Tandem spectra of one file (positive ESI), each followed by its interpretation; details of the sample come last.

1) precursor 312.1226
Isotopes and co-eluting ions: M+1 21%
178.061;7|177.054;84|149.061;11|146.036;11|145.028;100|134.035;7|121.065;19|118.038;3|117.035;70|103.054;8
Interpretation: Ion formula C18H18NO4+; adduct and structure open. Retention time: 0.3 min. CE 20.
Peaks: 177.054: C10H9O3+ | 149.061: C9H9O2+ | 145.028: C9H5O2+ | 121.065: C8H9O+ | 117.035: C8H5O+ | 103.054: C8H7+

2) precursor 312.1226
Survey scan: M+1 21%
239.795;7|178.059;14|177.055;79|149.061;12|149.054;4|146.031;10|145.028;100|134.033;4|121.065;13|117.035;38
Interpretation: Ion formula C18H18NO4+; adduct and structure open. Retention time: 0.3 min. CE 20.
Peaks: 177.055: C10H9O3+ | 149.061: C9H9O2+ | 145.028: C9H5O2+ | 121.065: C8H9O+ | 117.035: C8H5O+

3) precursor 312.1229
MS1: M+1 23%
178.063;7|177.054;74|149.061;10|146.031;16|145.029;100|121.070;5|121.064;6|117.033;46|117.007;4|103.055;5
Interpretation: Ion formula C18H18NO4+; adduct and structure open. Retention time: 0.3 min. CE 20.
Peaks: 177.054: C10H9O3+ | 149.061: C9H9O2+ | 145.029: C9H5O2+ | 121.064: C8H9O+ | 117.033: C8H5O+ | 103.055: C8H7+

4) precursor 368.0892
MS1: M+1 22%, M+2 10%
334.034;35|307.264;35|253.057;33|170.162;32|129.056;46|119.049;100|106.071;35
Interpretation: No annotation. Retention time: 0.3 min. CE 20.

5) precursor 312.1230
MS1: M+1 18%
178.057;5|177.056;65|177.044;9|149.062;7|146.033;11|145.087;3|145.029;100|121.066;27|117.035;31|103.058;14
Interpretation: Ion formula C18H18NO4+; adduct and structure open. Retention time: 0.3 min. CE 20.
Peaks: 177.056: C10H9O3+ | 145.029: C9H5O2+ | 121.066: C8H9O+ | 117.035: C8H5O+

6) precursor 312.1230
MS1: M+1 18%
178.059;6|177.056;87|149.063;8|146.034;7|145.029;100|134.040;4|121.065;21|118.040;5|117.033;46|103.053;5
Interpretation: Ion formula C18H18NO4+; adduct and structure open. Retention time: 0.4 min. CE 20.
Peaks: 177.056: C10H9O3+ | 145.029: C9H5O2+ | 121.065: C8H9O+ | 117.033: C8H5O+ | 103.053: C8H7+

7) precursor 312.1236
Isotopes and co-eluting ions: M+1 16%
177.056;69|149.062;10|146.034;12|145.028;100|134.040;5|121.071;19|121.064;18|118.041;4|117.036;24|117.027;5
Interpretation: Ion formula C18H18NO4+; adduct and structure open. Retention time: 0.4 min. CE 20.
Peaks: 177.056: C10H9O3+ | 145.028: C9H5O2+ | 121.064: C8H9O+

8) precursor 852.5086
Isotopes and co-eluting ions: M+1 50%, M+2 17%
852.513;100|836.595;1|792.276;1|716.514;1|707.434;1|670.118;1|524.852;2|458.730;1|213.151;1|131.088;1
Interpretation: Not annotated. Retention time: 0.4 min. CE 20.

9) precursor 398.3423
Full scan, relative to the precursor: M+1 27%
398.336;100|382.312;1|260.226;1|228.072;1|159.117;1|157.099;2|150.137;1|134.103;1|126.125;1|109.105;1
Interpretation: No confident match or formula. Retention time: 0.4 min. CE 20.

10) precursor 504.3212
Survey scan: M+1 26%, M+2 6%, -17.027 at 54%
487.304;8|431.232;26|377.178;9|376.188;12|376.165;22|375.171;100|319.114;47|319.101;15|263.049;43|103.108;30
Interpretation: No annotation. Retention time: 1.8 min. CE 20.

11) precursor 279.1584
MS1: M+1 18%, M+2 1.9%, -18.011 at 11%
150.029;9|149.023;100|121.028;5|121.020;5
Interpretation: Ion C16H23O4+, likely [M+H]+ of C16H22O4; structure open. Class: Benzene and substituted derivatives. Retention time: 3.1 min. CE 20.
Chance of each structure for C16H22O4 [M+H]+: Dibutyl phthalate, CCCCOC(=O)c1ccccc1C(=O)OCCCC 49% | Diisobutyl phthalate, CC(C)COC(=O)c1ccccc1C(=O)OCC(C)C 11% | Octyl hydrogen phthalate, CCCCCCCCOC(=O)c1ccccc1C(=O)O 3% | none of these 37%
Peaks: 149.023: C8H5O3+ | 121.028: C7H5O2+

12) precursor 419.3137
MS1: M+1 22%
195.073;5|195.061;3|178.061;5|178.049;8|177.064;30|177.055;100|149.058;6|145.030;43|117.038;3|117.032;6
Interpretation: Ion C26H43O4+, likely [M+H]+ of C26H42O4; structure open. Class: Cinnamic acids and derivatives. Retention time: 3.5 min. CE 20.
Chance of each structure for C26H42O4 [M+H]+: hexadecyl (E)-3-(4-hydroxy-3-methoxyphenyl)prop-2-enoate, CCCCCCCCCCCCCCCCOC(=O)C=Cc1ccc(O)c(OC)c1 30% | CCCCCCCCCCCCCC(C)COC(=O)C=Cc1ccc(O)c(OC)c1 (in silico) 5% | none of these 65%
Peaks: 177.055: C10H9O3+ | 149.058: C9H9O2+ | 145.030: C9H5O2+ | 117.032: C8H5O+

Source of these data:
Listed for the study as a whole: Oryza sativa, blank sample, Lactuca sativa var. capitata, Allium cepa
Acquired on: Waters Xevo G2 Q-Tof
Run details: tissue: subterranean tuber epidermis; cultivar: Danshaku; organism: Solanum tuberosum
Title: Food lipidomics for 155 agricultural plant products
